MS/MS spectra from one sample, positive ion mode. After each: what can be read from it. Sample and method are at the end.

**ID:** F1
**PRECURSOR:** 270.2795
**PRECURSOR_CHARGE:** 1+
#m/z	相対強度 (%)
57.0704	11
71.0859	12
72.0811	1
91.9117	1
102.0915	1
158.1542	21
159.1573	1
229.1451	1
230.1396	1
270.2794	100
C17H36NO+; most likely C17H35NO as [M+H]+. No structure assigned. Confidence 0.97. RT 341 s.
Chance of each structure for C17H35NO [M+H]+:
N,N-bis(2-ethylhexyl)formamide, CCCCC(CC)CN(C=O)CC(CC)CCCC (28%)
N,N-dioctylformamide, CCCCCCCCN(C=O)CCCCCCCC (6%)
N-octylnonanamide, CCCCCCCCNC(=O)CCCCCCCC (4%)
something else (62%)

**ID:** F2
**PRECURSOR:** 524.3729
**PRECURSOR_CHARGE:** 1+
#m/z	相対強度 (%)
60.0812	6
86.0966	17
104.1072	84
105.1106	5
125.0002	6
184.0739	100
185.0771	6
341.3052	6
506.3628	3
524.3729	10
Peaks explained: 341.3052 C21H41O3+, 184.0739 C5H15NO4P+, 125.0002 C2H6O4P+, 104.1072 C5H14NO+, 86.0966 C5H12N+, 60.0812 C3H10N+. Level 3: LPC 18:0 | C26H54NO7P | [M+H]+. RT 324 s.

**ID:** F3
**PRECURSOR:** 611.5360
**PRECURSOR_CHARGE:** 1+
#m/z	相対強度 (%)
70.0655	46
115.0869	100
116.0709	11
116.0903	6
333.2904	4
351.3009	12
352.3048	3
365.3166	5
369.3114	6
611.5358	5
Main product ions: 369.3114 C21H41N2O3+, 365.3166 C22H41N2O2+, 351.3009 C21H39N2O2+, 116.0709 C5H10NO2+, 115.0869 C5H11N2O+, 70.0655 C4H8N+. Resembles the [M+H]+ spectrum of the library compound (CCCCCCCCCCCCCCC(=O)OC(CCCCCCC)CCCCCCC(=O)NC(CCCN)C(=O)O, m/z 597.5201); the precursor differs by +CH2. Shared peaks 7, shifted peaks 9. So [M+H]+ of C36H70N2O5. Suggests one more CH2 (methylated form or homolog). The scaffold is a hypothesis. RT 327 s.

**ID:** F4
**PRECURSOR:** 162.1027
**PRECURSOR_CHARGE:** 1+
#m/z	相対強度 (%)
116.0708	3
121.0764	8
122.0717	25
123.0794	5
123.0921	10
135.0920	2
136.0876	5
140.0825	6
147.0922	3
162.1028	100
Peaks explained: 136.0876 C7H10N3+, 123.0921 C7H11N2+, 122.0717 C6H8N3+, 121.0764 C7H9N2+. Composition C9H12N3+; not identified further. Confidence 0.96. RT 334 s.

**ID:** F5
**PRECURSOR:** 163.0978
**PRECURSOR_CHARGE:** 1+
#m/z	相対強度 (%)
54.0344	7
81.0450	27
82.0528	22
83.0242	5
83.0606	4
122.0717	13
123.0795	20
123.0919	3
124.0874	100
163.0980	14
Assigned ions: 124.0874 C6H10N3+, 81.0450 C4H5N2+. Composition C8H11N4+; not identified further. Confidence 0.94. RT 361 s.

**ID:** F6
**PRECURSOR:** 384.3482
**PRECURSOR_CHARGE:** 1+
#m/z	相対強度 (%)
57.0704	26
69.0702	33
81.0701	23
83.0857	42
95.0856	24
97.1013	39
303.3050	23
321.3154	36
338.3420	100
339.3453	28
Peaks explained: 338.3420 C22H44NO+, 97.1013 C7H13+, 83.0857 C6H11+. C23H46NO3+; most likely C23H45NO3 as [M+H]+. No structure assigned. Confidence 0.95. RT 348 s.
Chance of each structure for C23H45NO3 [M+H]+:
23-amino-23-oxotricosanoic acid, NC(=O)CCCCCCCCCCCCCCCCCCCCCC(=O)O (14%)
something else (86%)

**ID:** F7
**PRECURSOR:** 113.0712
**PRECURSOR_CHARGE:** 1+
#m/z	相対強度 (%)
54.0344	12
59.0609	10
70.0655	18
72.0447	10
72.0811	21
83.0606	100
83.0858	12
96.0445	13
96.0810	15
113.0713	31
Fragments: 96.0445 C5H6NO+, 83.0606 C4H7N2+, 70.0655 C4H8N+. Composition C5H9N2O+; not identified further. Confidence 1.00. RT 344 s.

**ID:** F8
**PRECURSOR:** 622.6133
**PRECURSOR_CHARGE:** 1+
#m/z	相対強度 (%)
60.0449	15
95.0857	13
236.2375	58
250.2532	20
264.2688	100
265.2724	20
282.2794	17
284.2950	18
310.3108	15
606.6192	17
Assigned ions: 284.2950 C18H38NO+, 264.2688 C18H34N+, 250.2532 C17H32N+, 236.2375 C16H30N+. [M+H]+ of Cer 40:1;O2, C40H79NO3 (rule-based lipid annotation). RT 366 s.

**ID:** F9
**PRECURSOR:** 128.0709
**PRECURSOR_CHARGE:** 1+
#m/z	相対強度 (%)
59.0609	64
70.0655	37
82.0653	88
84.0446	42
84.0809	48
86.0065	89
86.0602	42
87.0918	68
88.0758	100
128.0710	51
Fragments: 84.0809 C5H10N+, 82.0653 C5H8N+. Composition C6H10NO2+; not identified further. Confidence 0.98. RT 333 s.
Chance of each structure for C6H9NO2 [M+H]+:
O=C(O)C1=NCCCC1 (21%)
7,9-dioxa-3-azatricyclo[4.2.1.02,4]nonane, C1C2OCC(O2)C2NC12 (6%)
5-hydroxy-1-azabicyclo[2.2.1]heptan-3-one, O=C1CN2CC(O)C1C2 (4%)
something else (69%)

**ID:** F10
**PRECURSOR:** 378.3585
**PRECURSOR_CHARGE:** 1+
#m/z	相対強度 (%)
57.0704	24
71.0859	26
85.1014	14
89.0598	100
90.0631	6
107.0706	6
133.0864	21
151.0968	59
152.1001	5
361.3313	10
Fragments: 151.0968 C6H15O4+, 85.1014 C6H13+, 71.0859 C5H11+, 57.0704 C4H9+. C21H48NO4+; most likely C21H44O4 as [M+NH4]+. No structure assigned. Likely class: Organooxygen compounds. Confidence 0.99. RT 350 s.
Chance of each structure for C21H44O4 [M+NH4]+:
2-[2-(2-pentadecoxyethoxy)ethoxy]ethanol, CCCCCCCCCCCCCCCOCCOCCOCCO (30%)
something else (70%)

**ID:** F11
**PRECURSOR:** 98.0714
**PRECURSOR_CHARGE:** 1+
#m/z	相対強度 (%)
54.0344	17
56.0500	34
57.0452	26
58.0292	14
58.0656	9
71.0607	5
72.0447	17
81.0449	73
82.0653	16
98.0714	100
Fragment formulas: 81.0449 C4H5N2+, 57.0452 C2H5N2+, 56.0500 C3H6N+, 54.0344 C3H4N+. Composition C4H8N3+; not identified further. Confidence 1.00. RT 367 s.

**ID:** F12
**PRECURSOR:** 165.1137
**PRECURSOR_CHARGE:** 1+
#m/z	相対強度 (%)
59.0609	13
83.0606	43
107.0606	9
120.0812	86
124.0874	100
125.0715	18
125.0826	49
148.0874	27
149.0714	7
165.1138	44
Assigned ions: 148.0874 C8H10N3+, 125.0826 C5H9N4+, 124.0874 C6H10N3+, 83.0606 C4H7N2+. Composition C8H13N4+; not identified further. Confidence 1.00. RT 322 s.

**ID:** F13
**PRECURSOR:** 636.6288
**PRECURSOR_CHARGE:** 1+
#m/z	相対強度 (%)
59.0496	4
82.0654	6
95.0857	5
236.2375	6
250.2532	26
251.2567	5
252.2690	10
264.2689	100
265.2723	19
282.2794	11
Assigned ions: 282.2794 C18H36NO+, 264.2689 C18H34N+, 252.2690 C17H34N+, 250.2532 C17H32N+. [M+H]+ of Cer 18:1;O2/23:0, C41H81NO3 (rule-based lipid annotation). Double-bond positions are not determined. RT 347 s.

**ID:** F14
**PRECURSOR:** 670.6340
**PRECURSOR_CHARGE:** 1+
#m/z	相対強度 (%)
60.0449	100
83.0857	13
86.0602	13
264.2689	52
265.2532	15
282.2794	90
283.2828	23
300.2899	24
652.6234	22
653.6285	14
Peaks explained: 282.2794 C18H36NO+, 264.2689 C18H34N+, 60.0449 C2H6NO+. Composition C41H84NO5+; not identified further. Likely class: Sphingolipids. Confidence 0.99. RT 350 s.

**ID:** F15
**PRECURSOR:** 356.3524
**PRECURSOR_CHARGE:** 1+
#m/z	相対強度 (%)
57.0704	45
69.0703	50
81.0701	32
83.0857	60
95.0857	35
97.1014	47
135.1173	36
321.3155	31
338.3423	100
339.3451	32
Composition C22H46NO2+; not identified further. Likely class: Fatty Acyls. Confidence 1.00. RT 339 s.

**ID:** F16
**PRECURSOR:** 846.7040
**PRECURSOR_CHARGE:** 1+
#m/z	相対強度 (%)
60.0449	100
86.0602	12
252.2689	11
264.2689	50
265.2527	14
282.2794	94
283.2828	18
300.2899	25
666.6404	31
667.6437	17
Main product ions: 282.2794 C18H36NO+, 60.0449 C2H6NO+. C48H96NO10+; most likely C48H95NO10 as [M+H]+. No structure assigned. Confidence 0.96. RT 365 s.

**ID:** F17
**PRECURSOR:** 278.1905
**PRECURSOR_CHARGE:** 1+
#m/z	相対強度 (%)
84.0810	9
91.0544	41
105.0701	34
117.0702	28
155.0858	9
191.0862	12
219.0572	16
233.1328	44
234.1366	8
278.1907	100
Fragment formulas: 233.1328 C18H17+, 191.0862 C15H11+, 155.0858 C12H11+, 117.0702 C9H9+, 105.0701 C8H9+, 91.0544 C7H7+. Composition C20H24N+; not identified further. Likely class: Dibenzocycloheptenes. Confidence 1.00. RT 358 s.

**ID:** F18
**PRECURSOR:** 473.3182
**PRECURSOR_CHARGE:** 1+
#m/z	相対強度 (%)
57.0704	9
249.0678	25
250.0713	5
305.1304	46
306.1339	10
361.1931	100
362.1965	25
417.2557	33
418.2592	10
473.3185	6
Fragment formulas: 361.1931 C21H30O3P+, 305.1304 C17H22O3P+. C29H46O3P+; most likely C29H45O3P as [M+H]+. No structure assigned. Likely class: Benzene and substituted derivatives. Confidence 0.94. RT 358 s.
Chance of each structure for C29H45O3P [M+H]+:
CC(C)(C)c1ccc(OP(C)(=O)Oc2ccc(C(C)(C)C)cc2C(C)(C)C)c(C(C)(C)C)c1 (25%)
bis(2,4-ditert-butylphenyl) methyl phosphite, COP(Oc1ccc(C(C)(C)C)cc1C(C)(C)C)Oc1ccc(C(C)(C)C)cc1C(C)(C)C (14%)
Cc1cc(C(C)(C)C)c(OP(O)Oc2ccc(C(C)(C)C)cc2C(C)(C)C)c(C(C)(C)C)c1 (11%)
something else (50%)

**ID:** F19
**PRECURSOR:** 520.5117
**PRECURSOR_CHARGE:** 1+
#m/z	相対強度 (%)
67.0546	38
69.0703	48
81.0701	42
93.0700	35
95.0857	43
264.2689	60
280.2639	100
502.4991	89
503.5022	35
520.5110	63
Fragments: 502.4991 C34H64NO+, 280.2639 C18H34NO+. Level 3: Cer 18:1;O2/16:0 | C34H67NO3 | [M+H-H2O]+. Double-bond positions are not determined. RT 357 s.

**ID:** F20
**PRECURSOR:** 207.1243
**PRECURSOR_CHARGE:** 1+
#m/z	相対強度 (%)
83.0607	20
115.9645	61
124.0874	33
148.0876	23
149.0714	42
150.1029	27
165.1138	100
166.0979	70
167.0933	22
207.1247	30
Composition C10H15N4O+; not identified further. This ion alone may not settle the call. Confidence 0.93. RT 370 s.

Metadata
Sample origin: Mus musculus
Instrument: Q-Exactive
This injection: material: feces
Study: assorted dataset
